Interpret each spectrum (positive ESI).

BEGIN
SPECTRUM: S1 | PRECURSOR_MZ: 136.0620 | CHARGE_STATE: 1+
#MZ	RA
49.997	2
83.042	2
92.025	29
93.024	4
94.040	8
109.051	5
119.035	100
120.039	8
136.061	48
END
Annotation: The ion is C5H6N5+. Estimated probability 1.00. Retention 22 s.
Annotated peaks: 92.025 C4H2N3+ loss of CH4N2 | 94.040 C4H4N3+ loss of CH2N2 | 109.051 C4H5N4+ loss of HCN | 119.035 C5H3N4+ loss of NH3 | 136.061 C5H6N5+ (precursor)

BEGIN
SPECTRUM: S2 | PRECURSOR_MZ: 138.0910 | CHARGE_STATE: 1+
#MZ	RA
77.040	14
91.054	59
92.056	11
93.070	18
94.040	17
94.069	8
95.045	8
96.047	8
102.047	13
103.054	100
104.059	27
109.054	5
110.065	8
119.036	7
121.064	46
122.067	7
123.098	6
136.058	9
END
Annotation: The ion is C8H12NO+. Estimated probability 1.00. Retention 33 s.
Annotated peaks: 77.040 C6H5+ loss of C2H7NO | 91.054 C7H7+ loss of CH5NO | 93.070 C7H9+ loss of CH3NO | 103.054 C8H7+ loss of H2O + NH3 | 121.064 C8H9O+ loss of NH3

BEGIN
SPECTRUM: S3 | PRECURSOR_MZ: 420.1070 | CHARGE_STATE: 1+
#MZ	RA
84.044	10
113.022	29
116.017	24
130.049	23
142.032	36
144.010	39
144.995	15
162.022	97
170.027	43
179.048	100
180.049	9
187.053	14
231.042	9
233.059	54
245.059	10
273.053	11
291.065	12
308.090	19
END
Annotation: Likely formula C15H21N3O9S ([M+H]+, ion C15H22N3O9S+). Estimated probability 0.92. Retention 44 s.
Annotated peaks: 84.044 C4H6NO+ | 113.022 C5H5O3+ | 116.017 C4H6NOS+ | 130.049 C5H8NO3+ | 142.032 C6H8NOS+ | 144.010 C5H6NO2S+ | 144.995 C5H5O3S+ | 162.022 C5H8NO3S+ | 170.027 C7H8NO2S+ | 233.059 C8H13N2O4S+ | 245.059 C9H13N2O4S+ | 291.065 C10H15N2O6S+ | 308.090 C10H18N3O6S+

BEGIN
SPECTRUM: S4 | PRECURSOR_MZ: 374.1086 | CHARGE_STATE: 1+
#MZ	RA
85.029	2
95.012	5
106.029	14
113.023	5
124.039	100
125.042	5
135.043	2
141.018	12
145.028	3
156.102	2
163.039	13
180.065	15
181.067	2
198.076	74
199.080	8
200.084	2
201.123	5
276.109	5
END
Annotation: Likely formula C15H19NO10 ([M+H]+, ion C15H20NO10+). Likely class: Organooxygen compounds. Estimated probability 0.94. Retention 57 s.
Annotated peaks: 95.012 C5H3O2+ | 106.029 C6H4NO+ | 113.023 C5H5O3+ | 124.039 C6H6NO2+ | 141.018 C6H5O4+ | 163.039 C9H7O3+ | 180.065 C9H10NO3+ | 198.076 C9H12NO4+ | 276.109 C11H18NO7+ loss of C4H2O3
Ranked candidates for C15H19NO10 [M+H]+: O=C(OCC(O)COC1OC(C(=O)O)C(O)C(O)C1O)c1cccnc1 (in silico), p=15% | O=C(OCC(CO)OC1OC(C(=O)O)C(O)C(O)C1O)c1cccnc1 (in silico), p=6% | other, p=79%

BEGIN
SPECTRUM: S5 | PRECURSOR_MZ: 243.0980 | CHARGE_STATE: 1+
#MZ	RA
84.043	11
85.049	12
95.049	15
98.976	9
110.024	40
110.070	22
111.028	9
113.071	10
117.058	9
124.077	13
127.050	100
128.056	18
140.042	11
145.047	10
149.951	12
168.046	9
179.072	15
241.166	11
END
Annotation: The ion is C10H15N2O5+. Estimated probability 0.98. Retention 62 s.
Annotated peaks: 84.043 C4H6NO+ | 95.049 C6H7O+ | 110.024 C5H4NO2+ | 113.071 C5H9N2O+ | 124.077 C7H10NO+ | 127.050 C5H7N2O2+
Ranked candidates for C10H14N2O5 [M+H]+: Thymidine, Cc1cn(C2CC(O)C(CO)O2)c(=O)[nH]c1=O, p=26% | COCC1OCC(n2cc(C)c(=O)[nH]c2=O)O1, p=5% | Cc1cn(CC2COC(CO)O2)c(=O)[nH]c1=O, p=4% | Cc1cn(C2CC(O)C(O)CO2)c(=O)[nH]c1=O, p=4% | other, p=61%

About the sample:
Organism or sample type: Solanum tuberosum
Instrument: maXis Impact
Strain: Atlantic
Material: potato tuber
Flesh color: White
Method: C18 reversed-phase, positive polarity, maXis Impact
Treatment: Baked
Dataset: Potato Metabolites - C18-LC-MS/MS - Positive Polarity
Tags: Potato metabolites
